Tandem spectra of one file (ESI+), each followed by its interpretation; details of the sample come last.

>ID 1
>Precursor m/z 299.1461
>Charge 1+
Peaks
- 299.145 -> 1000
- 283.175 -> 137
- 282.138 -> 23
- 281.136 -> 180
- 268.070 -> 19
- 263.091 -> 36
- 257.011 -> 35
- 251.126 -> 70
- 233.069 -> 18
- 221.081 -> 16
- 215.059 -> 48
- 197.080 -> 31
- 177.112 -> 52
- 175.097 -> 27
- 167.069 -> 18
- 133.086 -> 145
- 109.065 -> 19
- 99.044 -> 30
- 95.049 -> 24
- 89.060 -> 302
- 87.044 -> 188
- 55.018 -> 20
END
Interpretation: Ion C13H24NaO6+, likely [M+Na]+ of C13H24O6; structure open. It comes off at 1.6 min.
Peak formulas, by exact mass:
m/z 299.145 precursor
m/z 281.136 C13H22NaO5+
m/z 251.126 C12H20NaO4+
m/z 197.080 C10H13O4+
m/z 177.112 C8H17O4+
m/z 175.097 C8H15O4+
m/z 167.069 C7H12NaO3+
m/z 133.086 C6H13O3+
m/z 109.065 C7H9O+
m/z 99.044 C5H7O2+
m/z 95.049 C6H7O+
m/z 89.060 C4H9O2+
m/z 87.044 C4H7O2+
m/z 55.018 C3H3O+

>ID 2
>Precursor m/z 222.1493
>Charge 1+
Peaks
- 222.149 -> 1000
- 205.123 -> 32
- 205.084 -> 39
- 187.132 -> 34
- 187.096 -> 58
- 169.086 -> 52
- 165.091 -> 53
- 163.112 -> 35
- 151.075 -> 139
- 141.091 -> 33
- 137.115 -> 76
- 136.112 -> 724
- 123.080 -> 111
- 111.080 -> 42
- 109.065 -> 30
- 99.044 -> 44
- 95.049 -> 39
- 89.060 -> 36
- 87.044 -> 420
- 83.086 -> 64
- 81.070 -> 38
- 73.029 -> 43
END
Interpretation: Ion formula C13H20NO2+; adduct and structure open. It comes off at 1.7 min.
Peak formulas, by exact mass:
m/z 222.149 precursor
m/z 205.123 C13H17O2+
m/z 165.091 C10H13O2+
m/z 163.112 C11H15O+
m/z 151.075 C9H11O2+
m/z 141.091 C8H13O2+
m/z 136.112 C9H14N+
m/z 123.080 C8H11O+
m/z 111.080 C7H11O+
m/z 109.065 C7H9O+
m/z 99.044 C5H7O2+
m/z 95.049 C6H7O+
m/z 87.044 C4H7O2+
m/z 83.086 C6H11+
m/z 81.070 C6H9+
m/z 73.029 C3H5O2+

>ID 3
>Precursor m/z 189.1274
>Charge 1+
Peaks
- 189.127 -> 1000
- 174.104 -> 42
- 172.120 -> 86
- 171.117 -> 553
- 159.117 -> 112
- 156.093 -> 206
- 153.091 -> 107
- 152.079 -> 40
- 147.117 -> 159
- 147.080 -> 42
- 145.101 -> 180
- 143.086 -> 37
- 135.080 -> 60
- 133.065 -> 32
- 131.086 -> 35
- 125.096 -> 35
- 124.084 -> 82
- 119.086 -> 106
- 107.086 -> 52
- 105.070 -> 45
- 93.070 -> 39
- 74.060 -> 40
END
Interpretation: Ion formula C13H17O+; adduct and structure open. It comes off at 1.7 min.
Peak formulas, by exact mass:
m/z 189.127 precursor
m/z 171.117 C13H15+
m/z 159.117 C12H15+
m/z 156.093 C12H12+•
m/z 147.117 C11H15+
m/z 147.080 C10H11O+
m/z 145.101 C11H13+
m/z 143.086 C11H11+
m/z 135.080 C9H11O+
m/z 133.065 C9H9O+
m/z 131.086 C10H11+
m/z 125.096 C8H13O+
m/z 119.086 C9H11+
m/z 107.086 C8H11+
m/z 105.070 C8H9+
m/z 93.070 C7H9+

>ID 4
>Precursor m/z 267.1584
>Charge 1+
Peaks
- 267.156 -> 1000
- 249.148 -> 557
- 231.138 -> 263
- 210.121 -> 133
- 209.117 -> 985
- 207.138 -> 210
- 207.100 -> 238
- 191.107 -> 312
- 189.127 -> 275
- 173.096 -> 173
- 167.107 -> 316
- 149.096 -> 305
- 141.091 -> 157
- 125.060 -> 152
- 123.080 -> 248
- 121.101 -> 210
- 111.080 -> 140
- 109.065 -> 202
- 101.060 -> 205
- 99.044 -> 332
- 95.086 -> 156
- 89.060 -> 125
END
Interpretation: Ion formula C15H23O4+; adduct and structure open. It comes off at 1.8 min.
Peak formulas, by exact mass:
m/z 267.156 precursor
m/z 249.148 C15H21O3+
m/z 231.138 C15H19O2+
m/z 209.117 C12H17O3+
m/z 207.138 C13H19O2+
m/z 191.107 C12H15O2+
m/z 189.127 C13H17O+
m/z 173.096 C12H13O+
m/z 167.107 C10H15O2+
m/z 149.096 C10H13O+
m/z 141.091 C8H13O2+
m/z 125.060 C7H9O2+
m/z 123.080 C8H11O+
m/z 121.101 C9H13+
m/z 111.080 C7H11O+
m/z 109.065 C7H9O+
m/z 101.060 C5H9O2+
m/z 99.044 C5H7O2+
m/z 95.086 C7H11+

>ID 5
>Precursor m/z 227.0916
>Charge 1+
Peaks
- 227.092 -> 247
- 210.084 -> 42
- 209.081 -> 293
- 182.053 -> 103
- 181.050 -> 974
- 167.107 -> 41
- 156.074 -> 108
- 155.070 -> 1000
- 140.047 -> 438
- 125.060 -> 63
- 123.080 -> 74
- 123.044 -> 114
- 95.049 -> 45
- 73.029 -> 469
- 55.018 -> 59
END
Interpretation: Ion formula C11H15O5+; adduct and structure open. Likely class: Organooxygen compounds. It comes off at 1.8 min.
Peak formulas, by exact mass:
m/z 227.092 precursor
m/z 209.081 C11H13O4+
m/z 181.050 C9H9O4+
m/z 155.070 C8H11O3+
m/z 140.047 C7H8O3+•
m/z 125.060 C7H9O2+
m/z 123.080 C8H11O+
m/z 123.044 C7H7O2+
m/z 95.049 C6H7O+
m/z 73.029 C3H5O2+
m/z 55.018 C3H3O+

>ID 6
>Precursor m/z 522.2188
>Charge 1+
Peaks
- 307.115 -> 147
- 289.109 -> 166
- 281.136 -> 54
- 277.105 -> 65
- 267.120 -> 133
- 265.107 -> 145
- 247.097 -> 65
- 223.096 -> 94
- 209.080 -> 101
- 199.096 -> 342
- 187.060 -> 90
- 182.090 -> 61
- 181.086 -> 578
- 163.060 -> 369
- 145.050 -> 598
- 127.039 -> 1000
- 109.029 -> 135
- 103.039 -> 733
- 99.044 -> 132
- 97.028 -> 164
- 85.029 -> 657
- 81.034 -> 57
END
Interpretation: Ion C22H36NO13+, likely [M+NH4]+ of C22H32O13; structure open. It comes off at 1.8 min.
Peak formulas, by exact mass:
m/z 277.105 C15H17O5+
m/z 265.107 C14H17O5+
m/z 247.097 C14H15O4+
m/z 223.096 C12H15O4+
m/z 209.080 C11H13O4+
m/z 199.096 C10H15O4+
m/z 187.060 C8H11O5+
m/z 181.086 C10H13O3+
m/z 163.060 C6H11O5+
m/z 145.050 C6H9O4+
m/z 127.039 C6H7O3+
m/z 109.029 C6H5O2+
m/z 103.039 C4H7O3+
m/z 99.044 C5H7O2+
m/z 97.028 C5H5O2+
m/z 85.029 C4H5O2+
m/z 81.034 C5H5O+

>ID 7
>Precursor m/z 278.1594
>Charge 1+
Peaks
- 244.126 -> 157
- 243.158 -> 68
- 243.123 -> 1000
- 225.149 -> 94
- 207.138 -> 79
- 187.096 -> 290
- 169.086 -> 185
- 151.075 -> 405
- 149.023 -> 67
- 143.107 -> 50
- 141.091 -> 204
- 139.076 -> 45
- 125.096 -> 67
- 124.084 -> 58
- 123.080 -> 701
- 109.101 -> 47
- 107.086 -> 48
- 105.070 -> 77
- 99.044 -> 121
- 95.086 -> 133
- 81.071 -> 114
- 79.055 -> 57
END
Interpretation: Ion C12H24NO6+, likely [M+NH4]+ of C12H20O6; structure open. It comes off at 1.8 min.
Peak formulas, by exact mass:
m/z 243.123 C12H19O5+
m/z 187.096 C9H15O4+
m/z 169.086 C9H13O3+
m/z 151.075 C9H11O2+
m/z 149.023 C8H5O3+
m/z 143.107 C8H15O2+
m/z 141.091 C8H13O2+
m/z 139.076 C8H11O2+
m/z 125.096 C8H13O+
m/z 123.080 C8H11O+
m/z 109.101 C8H13+
m/z 107.086 C8H11+
m/z 105.070 C8H9+
m/z 99.044 C5H7O2+
m/z 95.086 C7H11+
m/z 81.071 C6H9+
m/z 79.055 C6H7+

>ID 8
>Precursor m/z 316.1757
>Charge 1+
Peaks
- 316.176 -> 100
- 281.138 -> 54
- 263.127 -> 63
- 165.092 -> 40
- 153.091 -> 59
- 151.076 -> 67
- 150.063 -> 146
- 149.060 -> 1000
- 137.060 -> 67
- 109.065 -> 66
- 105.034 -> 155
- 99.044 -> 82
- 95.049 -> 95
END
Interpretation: Ion C15H26NO6+, likely [M+NH4]+ of C15H22O6; structure open. It comes off at 1.8 min.
Ranked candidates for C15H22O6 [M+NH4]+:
2-[2-[2-(2-hydroxyethoxy)ethoxy]ethoxy]ethyl benzoate, O=C(OCCOCCOCCOCCO)c1ccccc1 49%
none of these 51%
Peak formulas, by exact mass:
m/z 316.176 precursor
m/z 281.138 C15H21O5+
m/z 263.127 C15H19O4+
m/z 165.092 C10H13O2+
m/z 153.091 C9H13O2+
m/z 151.076 C9H11O2+
m/z 149.060 C9H9O2+
m/z 137.060 C8H9O2+
m/z 109.065 C7H9O+
m/z 105.034 C7H5O+
m/z 99.044 C5H7O2+
m/z 95.049 C6H7O+

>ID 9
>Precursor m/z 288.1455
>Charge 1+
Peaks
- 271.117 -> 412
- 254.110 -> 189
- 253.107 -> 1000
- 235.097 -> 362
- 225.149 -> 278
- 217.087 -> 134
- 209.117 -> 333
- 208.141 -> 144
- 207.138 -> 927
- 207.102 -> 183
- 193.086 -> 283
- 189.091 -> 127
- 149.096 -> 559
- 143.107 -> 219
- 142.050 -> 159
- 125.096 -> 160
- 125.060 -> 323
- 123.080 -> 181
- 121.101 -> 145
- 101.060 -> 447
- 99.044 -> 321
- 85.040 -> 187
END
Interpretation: Ion C13H22NO6+, likely [M+NH4]+ of C13H18O6; structure open. It comes off at 1.9 min.
Ranked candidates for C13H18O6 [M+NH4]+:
3,6,9,12-tetraoxotridecanoic acid, CC(=O)CCC(=O)CCC(=O)CCC(=O)CC(=O)O 15%
CC(=O)C1(C)CC2(CC(C)(C(C)O)OC2=O)C(=O)O1 (in silico) 3%
none of these 82%
Peak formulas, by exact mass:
m/z 271.117 C13H19O6+
m/z 253.107 C13H17O5+
m/z 235.097 C13H15O4+
m/z 217.087 C13H13O3+
m/z 209.117 C12H17O3+
m/z 207.102 C12H15O3+
m/z 193.086 C11H13O3+
m/z 189.091 C12H13O2+
m/z 149.096 C10H13O+
m/z 143.107 C8H15O2+
m/z 125.096 C8H13O+
m/z 125.060 C7H9O2+
m/z 123.080 C8H11O+
m/z 121.101 C9H13+
m/z 101.060 C5H9O2+
m/z 99.044 C5H7O2+

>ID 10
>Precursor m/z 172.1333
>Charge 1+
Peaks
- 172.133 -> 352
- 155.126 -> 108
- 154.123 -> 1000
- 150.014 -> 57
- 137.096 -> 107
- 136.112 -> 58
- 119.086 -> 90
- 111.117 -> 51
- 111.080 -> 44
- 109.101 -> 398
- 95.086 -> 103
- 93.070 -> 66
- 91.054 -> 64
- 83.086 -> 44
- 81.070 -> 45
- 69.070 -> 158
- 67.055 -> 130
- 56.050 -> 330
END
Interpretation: Ion formula C9H18NO2+; adduct and structure open. It comes off at 1.9 min.
Peak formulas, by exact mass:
m/z 172.133 precursor
m/z 154.123 C9H16NO+
m/z 137.096 C9H13O+
m/z 136.112 C9H14N+
m/z 119.086 C9H11+
m/z 111.117 C8H15+
m/z 111.080 C7H11O+
m/z 109.101 C8H13+
m/z 95.086 C7H11+
m/z 93.070 C7H9+
m/z 91.054 C7H7+
m/z 83.086 C6H11+
m/z 81.070 C6H9+
m/z 69.070 C5H9+
m/z 67.055 C5H7+
m/z 56.050 C3H6N+

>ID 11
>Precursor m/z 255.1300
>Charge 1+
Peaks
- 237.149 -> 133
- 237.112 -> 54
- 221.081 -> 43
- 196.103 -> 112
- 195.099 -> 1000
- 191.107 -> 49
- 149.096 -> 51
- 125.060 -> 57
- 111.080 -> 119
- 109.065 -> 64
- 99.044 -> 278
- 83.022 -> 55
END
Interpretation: No annotation. It comes off at 1.9 min.

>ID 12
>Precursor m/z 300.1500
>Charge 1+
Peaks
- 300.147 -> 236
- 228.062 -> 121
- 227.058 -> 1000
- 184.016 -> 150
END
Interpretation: [M+H]+ of C14H22ClN3O2: Metoclopramide, CCN(CC)CCNC(=O)c1cc(Cl)c(N)cc1OC. It comes off at 1.9 min.
Ranked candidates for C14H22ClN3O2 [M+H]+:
Metoclopramide, CCN(CC)CCNC(=O)c1cc(Cl)c(N)cc1OC 90%
none of these 10%
Peak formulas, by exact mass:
m/z 300.147 precursor
m/z 227.058 C10H12ClN2O2+
m/z 184.016 C8H7ClNO2+

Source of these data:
Sample origin: Homo sapiens
Acquired on: Q Exactive
Run details: extract: ethanol-water (9:1); method: C18 reverse phase, positive ESI, Q Exactive; material: oral cavity swab; time: day 1
Repository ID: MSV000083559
